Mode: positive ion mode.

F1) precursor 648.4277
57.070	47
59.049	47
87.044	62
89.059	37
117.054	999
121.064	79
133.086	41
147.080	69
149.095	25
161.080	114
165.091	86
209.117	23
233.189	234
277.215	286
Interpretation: C33H62NO11+; most likely C33H58O11 as [M+NH4]+. No structure assigned. Confidence 1.00. tR 19.3 min.
Annotated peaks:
57.070 C4H9+
59.049 C3H7O+
87.044 C4H7O2+
117.054 C5H9O3+
121.064 C8H9O+
133.086 C6H13O3+
147.080 C10H11O+
161.080 C7H13O4+
165.091 C10H13O2+
233.189 C16H25O+
277.215 C18H29O2+
Ranked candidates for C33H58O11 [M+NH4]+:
COC(=O)COCCOCCOCCOCCOCCOCCOCCOCCOc1ccc(C(C)(C)CC(C)(C)C)cc1 (in silico) 0.19
CCCCCCCCc1ccc(OCCOCCOCCOCCOCCOCCOCCOCCOCC(=O)OC)cc1 0.04
not listed 0.77

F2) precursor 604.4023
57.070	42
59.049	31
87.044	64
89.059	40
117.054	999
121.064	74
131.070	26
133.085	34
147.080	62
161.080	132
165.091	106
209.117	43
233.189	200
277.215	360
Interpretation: C31H58NO10+; most likely C31H54O10 as [M+NH4]+. No structure assigned. Class: Benzene and substituted derivatives. Confidence 1.00. tR 19.4 min.
Annotated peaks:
57.070 C4H9+
87.044 C4H7O2+
89.059 C4H9O2+
117.054 C5H9O3+
121.064 C8H9O+
147.080 C10H11O+
161.080 C7H13O4+
165.091 C10H13O2+
209.117 C12H17O3+
233.189 C16H25O+
277.215 C18H29O2+
Ranked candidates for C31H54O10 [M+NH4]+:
COC(=O)COCCOCCOCCOCCOCCOCCOCCOc1ccc(C(C)(C)CC(C)(C)C)cc1 (in silico) 0.17
CCCCCCCCc1ccc(OCCOCCOCCOCCOCCOCCOCCOCC(=O)OC)cc1 0.10
not listed 0.73

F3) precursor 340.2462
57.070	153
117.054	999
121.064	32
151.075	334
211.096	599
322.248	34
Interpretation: Composition C19H34NO4+; not identified further. Confidence 1.00. tR 19.7 min.
Annotated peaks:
57.070 C4H9+
117.054 C5H9O3+
151.075 C9H11O2+
211.096 C11H15O4+

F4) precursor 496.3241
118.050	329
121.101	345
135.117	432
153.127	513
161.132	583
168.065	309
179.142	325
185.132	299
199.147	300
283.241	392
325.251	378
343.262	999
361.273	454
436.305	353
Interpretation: Composition C27H46NO7+; not identified further. Confidence 0.98. tR 19.7 min.
Annotated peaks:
118.050 C4H8NO3+
121.101 C9H13+
135.117 C10H15+
153.127 C10H17O+
161.132 C12H17+
168.065 C8H10NO3+
179.142 C12H19O+
185.132 C14H17+
199.147 C15H19+
283.241 C21H31+
343.262 C23H35O2+
361.273 C23H37O3+
436.305 C25H42NO5+ (C2H4O2 lost)

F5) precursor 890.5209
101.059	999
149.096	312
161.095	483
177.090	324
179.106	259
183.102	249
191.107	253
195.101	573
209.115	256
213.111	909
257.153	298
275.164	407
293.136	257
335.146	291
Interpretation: C48H76NO14+; most likely C48H72O14 as [M+NH4]+. No structure assigned. Confidence 0.96. tR 19.7 min.
Annotated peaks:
101.059 C5H9O2+
149.096 C10H13O+
161.095 C11H13O+
177.090 C11H13O2+
179.106 C11H15O2+
183.102 C10H15O3+
195.101 C11H15O3+
213.111 C11H17O4+
257.153 C17H21O2+
275.164 C17H23O3+

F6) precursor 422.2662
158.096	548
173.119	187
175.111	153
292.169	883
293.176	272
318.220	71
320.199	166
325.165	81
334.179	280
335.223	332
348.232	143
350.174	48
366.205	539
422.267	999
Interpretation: Composition C27H36NO3+; not identified further. Confidence 0.96. tR 19.9 min.
Annotated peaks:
158.096 C11H12N+
173.119 C12H15N+•
175.111 C12H15O+
292.169 C20H22NO+
293.176 C20H23NO+•
318.220 C23H28N+
320.199 C22H26NO+
334.179 C22H24NO2+ (C5H12O lost)
335.223 C23H29NO+•
348.232 C24H30NO+ (C3H6O2 lost)
350.174 C22H24NO3+ (C5H12 lost)
366.205 C23H28NO3+ (C4H8 lost)
422.267 C27H36NO3+ (precursor)

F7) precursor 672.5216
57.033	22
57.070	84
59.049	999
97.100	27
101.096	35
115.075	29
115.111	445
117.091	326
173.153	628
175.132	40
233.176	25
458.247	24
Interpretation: C34H74NO11+; most likely C34H70O11 as [M+NH4]+. No structure assigned. Class: Organooxygen compounds. Confidence 0.96. tR 19.9 min.
Annotated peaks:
57.070 C4H9+
59.049 C3H7O+
115.111 C7H15O+
117.091 C6H13O2+
173.153 C10H21O2+
Ranked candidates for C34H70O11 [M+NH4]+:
CCCCOC(C)COC(C)COC(C)COC(C)COC(C)COC(C)COC(C)COC(C)COC(C)COC(C)CO 0.20
CCCCOCC(C)OCC(C)OCC(C)OCC(C)OCC(C)OCC(C)OCC(C)OCC(C)OCC(C)OCC(C)O (in silico) 0.18
not listed 0.62

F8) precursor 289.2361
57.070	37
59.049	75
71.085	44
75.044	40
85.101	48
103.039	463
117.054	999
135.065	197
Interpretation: C16H33O4+; most likely C16H32O4 as [M+H]+. No structure assigned. Confidence 0.95. tR 20.1 min.
Annotated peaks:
59.049 C3H7O+
71.085 C5H11+
75.044 C3H7O2+
85.101 C6H13+
103.039 C4H7O3+
117.054 C5H9O3+
135.065 C5H11O4+

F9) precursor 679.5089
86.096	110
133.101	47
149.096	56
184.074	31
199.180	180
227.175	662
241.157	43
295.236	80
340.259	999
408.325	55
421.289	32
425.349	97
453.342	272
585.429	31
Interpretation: Composition C36H67N6O6+; not identified further. Class: Carboxylic acids and derivatives. Confidence 0.99. tR 20.2 min.
Annotated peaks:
86.096 C5H12N+
133.101 C10H13+
149.096 C10H13O+
199.180 C11H23N2O+
227.175 C12H23N2O2+
241.157 C17H21O+
295.236 C17H31N2O2+
340.259 C18H34N3O3+
453.342 C24H45N4O4+

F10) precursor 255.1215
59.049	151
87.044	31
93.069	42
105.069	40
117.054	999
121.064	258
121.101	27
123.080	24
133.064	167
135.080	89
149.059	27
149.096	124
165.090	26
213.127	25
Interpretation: Composition C13H19O5+; not identified further. Confidence 0.98. tR 20.2 min.
Annotated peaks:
59.049 C3H7O+
93.069 C7H9+
105.069 C8H9+
117.054 C5H9O3+
121.064 C8H9O+
133.064 C9H9O+
135.080 C9H11O+
149.096 C10H13O+

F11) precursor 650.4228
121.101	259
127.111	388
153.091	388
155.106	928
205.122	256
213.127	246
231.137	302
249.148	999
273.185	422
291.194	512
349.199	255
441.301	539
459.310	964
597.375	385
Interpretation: C36H60NO9+; most likely C36H56O9 as [M+NH4]+. No structure assigned. Confidence 0.93. tR 20.4 min.
Annotated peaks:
121.101 C9H13+
127.111 C8H15O+
153.091 C9H13O2+
155.106 C9H15O2+
205.122 C13H17O2+
213.127 C15H17O+
231.137 C15H19O2+
249.148 C15H21O3+
273.185 C18H25O2+
291.194 C18H27O3+
349.199 C20H29O5+
459.310 C28H43O5+
597.375 C36H53O7+ (2 H2O + NH3 lost)

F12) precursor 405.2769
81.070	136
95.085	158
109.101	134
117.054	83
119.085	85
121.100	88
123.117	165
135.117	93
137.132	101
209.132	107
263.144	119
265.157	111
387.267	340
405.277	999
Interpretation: Tentative composition C28H37O2+. Confidence 0.81. tR 20.5 min.
Annotated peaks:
81.070 C6H9+
95.085 C7H11+
109.101 C8H13+
119.085 C9H11+
121.100 C9H13+
123.117 C9H15+
135.117 C10H15+
137.132 C10H17+
209.132 C16H17+
387.267 C28H35O+ (H2O lost)
405.277 C28H37O2+ (precursor)

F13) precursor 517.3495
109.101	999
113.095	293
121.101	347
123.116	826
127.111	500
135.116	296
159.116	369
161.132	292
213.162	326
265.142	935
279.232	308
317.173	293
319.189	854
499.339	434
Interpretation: Composition C31H49O6+; not identified further. Confidence 1.00. tR 20.5 min.
Annotated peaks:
109.101 C8H13+
113.095 C7H13O+
121.101 C9H13+
123.116 C9H15+
127.111 C8H15O+
135.116 C10H15+
159.116 C12H15+
161.132 C12H17+
265.142 C15H21O4+
317.173 C19H25O4+
319.189 C19H27O4+
499.339 C31H47O5+ (H2O lost)

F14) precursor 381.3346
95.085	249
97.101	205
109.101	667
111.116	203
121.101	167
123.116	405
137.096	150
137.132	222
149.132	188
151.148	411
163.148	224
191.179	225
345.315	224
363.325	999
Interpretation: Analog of FA 22:1; mass difference +42.0106, +C2H2O. Likely C24H44O3, observed as [M+H]+. The formula is firmer than the structure. tR 20.6 min.
Annotated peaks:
95.085 C7H11+
97.101 C7H13+
109.101 C8H13+
111.116 C8H15+
121.101 C9H13+
123.116 C9H15+
137.096 C9H13O+
137.132 C10H17+
149.132 C11H17+
151.148 C11H19+
163.148 C12H19+
191.179 C14H23+
345.315 C24H41O+ (2 H2O lost)
363.325 C24H43O2+ (H2O lost)

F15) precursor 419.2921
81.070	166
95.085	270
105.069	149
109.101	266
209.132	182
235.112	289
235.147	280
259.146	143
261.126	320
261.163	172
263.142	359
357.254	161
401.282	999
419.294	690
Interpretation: Composition C29H39O2+; not identified further. Confidence 0.91. tR 20.9 min.
Annotated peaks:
81.070 C6H9+
95.085 C7H11+
105.069 C8H9+
109.101 C8H13+
209.132 C16H17+
235.112 C17H15O+
235.147 C18H19+
259.146 C20H19+
261.126 C19H17O+
261.163 C20H21+
263.142 C19H19O+
401.282 C29H37O+ (H2O lost)
419.294 C29H39O2+ (precursor)

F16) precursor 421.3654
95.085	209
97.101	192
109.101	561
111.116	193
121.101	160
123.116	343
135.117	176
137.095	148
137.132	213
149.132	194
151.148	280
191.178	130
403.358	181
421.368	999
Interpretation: Composition C27H49O3+; not identified further. Confidence 0.95. tR 21.3 min.
Annotated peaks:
95.085 C7H11+
97.101 C7H13+
109.101 C8H13+
111.116 C8H15+
121.101 C9H13+
123.116 C9H15+
135.117 C10H15+
137.095 C9H13O+
137.132 C10H17+
149.132 C11H17+
151.148 C11H19+
191.178 C14H23+
421.368 C27H49O3+ (precursor)

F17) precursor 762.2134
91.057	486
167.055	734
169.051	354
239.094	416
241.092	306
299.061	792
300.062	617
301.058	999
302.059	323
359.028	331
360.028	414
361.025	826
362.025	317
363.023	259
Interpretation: No confident match or formula. tR 21.3 min.

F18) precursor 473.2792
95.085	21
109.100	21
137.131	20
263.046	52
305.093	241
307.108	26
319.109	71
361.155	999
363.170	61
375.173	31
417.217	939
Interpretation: C28H42O4P+; most likely C28H41O4P as [M+H]+. No structure assigned. Confidence 0.91. tR 21.4 min.
Annotated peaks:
263.046 C13H12O4P+
305.093 C16H18O4P+
319.109 C17H20O4P+
361.155 C20H26O4P+
363.170 C20H28O4P+
417.217 C24H34O4P+ (C4H8 lost)
Ranked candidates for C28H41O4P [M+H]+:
CC(C)(C)c1cc2c(c(C(C)(C)C)c1)OP(=O)(O)Oc1c-2cc(C(C)(C)C)cc1C(C)(C)C 0.49
CCCc1cc2c(c(C(C)(C)C)c1)OP(=O)(O)Oc1c(cc(CCC)cc1C(C)(C)C)CC2 0.03
not listed 0.48

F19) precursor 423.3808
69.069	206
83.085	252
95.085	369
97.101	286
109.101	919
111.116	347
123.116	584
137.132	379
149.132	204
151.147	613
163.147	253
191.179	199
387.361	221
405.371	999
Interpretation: Composition C27H51O3+; not identified further. Confidence 0.93. tR 21.4 min.
Annotated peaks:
69.069 C5H9+
83.085 C6H11+
95.085 C7H11+
97.101 C7H13+
109.101 C8H13+
111.116 C8H15+
123.116 C9H15+
137.132 C10H17+
149.132 C11H17+
151.147 C11H19+
163.147 C12H19+
191.179 C14H23+
387.361 C27H47O+ (2 H2O lost)
405.371 C27H49O2+ (H2O lost)

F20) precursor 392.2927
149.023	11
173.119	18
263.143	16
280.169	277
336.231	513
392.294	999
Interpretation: C27H38NO+; most likely C27H37NO as [M+H]+. No structure assigned. Confidence 0.81. tR 21.5 min.
Annotated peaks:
280.169 C19H22NO+
336.231 C23H30NO+ (C4H8 lost)
392.294 C27H38NO+ (precursor)

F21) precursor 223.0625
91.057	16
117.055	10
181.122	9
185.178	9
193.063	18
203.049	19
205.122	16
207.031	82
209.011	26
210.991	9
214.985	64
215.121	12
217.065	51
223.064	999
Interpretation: No annotation. tR 21.5 min.

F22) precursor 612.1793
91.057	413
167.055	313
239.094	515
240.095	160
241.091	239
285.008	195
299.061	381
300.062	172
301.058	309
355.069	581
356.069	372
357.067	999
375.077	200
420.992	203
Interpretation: No confident match or formula. tR 21.6 min.

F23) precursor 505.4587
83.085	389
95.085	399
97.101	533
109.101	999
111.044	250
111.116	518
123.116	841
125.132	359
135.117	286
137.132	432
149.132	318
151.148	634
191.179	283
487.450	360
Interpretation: Composition C33H61O3+; not identified further. Confidence 0.96. tR 22.5 min.
Annotated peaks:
83.085 C6H11+
95.085 C7H11+
97.101 C7H13+
109.101 C8H13+
111.044 C6H7O2+
111.116 C8H15+
123.116 C9H15+
125.132 C9H17+
135.117 C10H15+
137.132 C10H17+
149.132 C11H17+
151.148 C11H19+
191.179 C14H23+
487.450 C33H59O2+ (H2O lost)

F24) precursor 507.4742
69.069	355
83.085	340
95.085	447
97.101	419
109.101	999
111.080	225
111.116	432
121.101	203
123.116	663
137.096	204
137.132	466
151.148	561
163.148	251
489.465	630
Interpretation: Composition C33H63O3+; not identified further. Confidence 0.98. tR 22.7 min.
Annotated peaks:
69.069 C5H9+
83.085 C6H11+
95.085 C7H11+
97.101 C7H13+
109.101 C8H13+
111.080 C7H11O+
111.116 C8H15+
121.101 C9H13+
123.116 C9H15+
137.096 C9H13O+
137.132 C10H17+
151.148 C11H19+
163.148 C12H19+
489.465 C33H61O2+ (H2O lost)

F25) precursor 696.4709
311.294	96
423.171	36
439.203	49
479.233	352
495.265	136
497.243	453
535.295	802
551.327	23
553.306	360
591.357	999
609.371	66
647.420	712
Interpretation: No annotation. tR 22.7 min.

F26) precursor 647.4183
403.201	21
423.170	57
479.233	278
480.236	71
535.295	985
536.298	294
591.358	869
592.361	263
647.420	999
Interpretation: The ion is best explained as C30H63O14+. Co-elutes with F25, which gives this ion as a fragment: possibly formed in the source. tR 22.7 min.
Annotated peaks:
423.170 C14H31O14+
479.233 C18H39O14+
535.295 C22H47O14+
591.358 C26H55O14+ (C4H8 lost)
647.420 C30H63O14+ (precursor)

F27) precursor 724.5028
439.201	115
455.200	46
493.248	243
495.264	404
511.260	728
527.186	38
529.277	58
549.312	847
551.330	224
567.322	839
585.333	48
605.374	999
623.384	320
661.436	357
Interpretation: Not annotated. tR 22.9 min.

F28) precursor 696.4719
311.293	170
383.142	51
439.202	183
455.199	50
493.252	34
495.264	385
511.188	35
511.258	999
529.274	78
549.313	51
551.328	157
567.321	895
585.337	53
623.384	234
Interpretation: Unknown. tR 22.9 min.

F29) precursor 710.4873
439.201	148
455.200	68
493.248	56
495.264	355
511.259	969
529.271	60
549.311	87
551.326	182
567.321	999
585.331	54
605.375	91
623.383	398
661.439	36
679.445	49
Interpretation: Unassigned. tR 22.9 min.

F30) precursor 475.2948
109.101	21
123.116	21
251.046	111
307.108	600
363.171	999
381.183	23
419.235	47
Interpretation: C28H44O4P+; most likely C28H43O4P as [M+H]+. No structure assigned. Class: Organic phosphoric acids and derivatives. Confidence 0.98. tR 23.3 min.
Annotated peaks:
251.046 C12H12O4P+
307.108 C16H20O4P+
363.171 C20H28O4P+
Ranked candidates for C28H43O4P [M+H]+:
bis(2,4-ditert-butylphenyl) hydrogen phosphate, CC(C)(C)c1ccc(OP(=O)(O)Oc2ccc(C(C)(C)C)cc2C(C)(C)C)c(C(C)(C)C)c1 0.58
not listed 0.42

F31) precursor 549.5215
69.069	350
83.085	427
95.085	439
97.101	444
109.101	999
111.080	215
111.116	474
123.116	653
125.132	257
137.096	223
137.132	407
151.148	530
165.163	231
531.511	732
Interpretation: Tentative composition C36H69O3+. Confidence 0.79. tR 23.6 min.
Annotated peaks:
69.069 C5H9+
83.085 C6H11+
95.085 C7H11+
97.101 C7H13+
109.101 C8H13+
111.080 C7H11O+
111.116 C8H15+
123.116 C9H15+
125.132 C9H17+
137.096 C9H13O+
137.132 C10H17+
151.148 C11H19+
165.163 C12H21+
531.511 C36H67O2+ (H2O lost)

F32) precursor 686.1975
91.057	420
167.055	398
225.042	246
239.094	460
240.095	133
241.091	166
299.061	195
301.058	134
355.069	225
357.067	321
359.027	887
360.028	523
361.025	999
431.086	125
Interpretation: Unknown. tR 23.7 min.

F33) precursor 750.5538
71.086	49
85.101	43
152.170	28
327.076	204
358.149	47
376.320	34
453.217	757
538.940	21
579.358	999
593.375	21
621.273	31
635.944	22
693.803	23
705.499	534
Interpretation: Unknown. tR 24.0 min.

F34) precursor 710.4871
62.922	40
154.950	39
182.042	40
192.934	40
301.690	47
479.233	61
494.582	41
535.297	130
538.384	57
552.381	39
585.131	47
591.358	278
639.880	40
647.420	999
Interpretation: No annotation. tR 24.1 min.

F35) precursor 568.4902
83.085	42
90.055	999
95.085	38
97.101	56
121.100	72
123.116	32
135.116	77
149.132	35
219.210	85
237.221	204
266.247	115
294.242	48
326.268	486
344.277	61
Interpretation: Composition C34H66NO5+; not identified further. Confidence 1.00. tR 24.3 min.
Annotated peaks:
83.085 C6H11+
90.055 C3H8NO2+
97.101 C7H13+
121.100 C9H13+
135.116 C10H15+
219.210 C16H27+
237.221 C16H29O+
266.247 C17H32NO+
294.242 C18H32NO2+
326.268 C19H36NO3+
344.277 C19H38NO4+

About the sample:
Source given for the study: environmental samples
Instrument: LTQ Orbitrap Elite
Preparation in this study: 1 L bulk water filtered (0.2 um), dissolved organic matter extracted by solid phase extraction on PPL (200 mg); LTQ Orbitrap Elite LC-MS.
Extract: solid phase extraction, PPL 200 mg
Material: bulk seawater dissolved organic matter
Title: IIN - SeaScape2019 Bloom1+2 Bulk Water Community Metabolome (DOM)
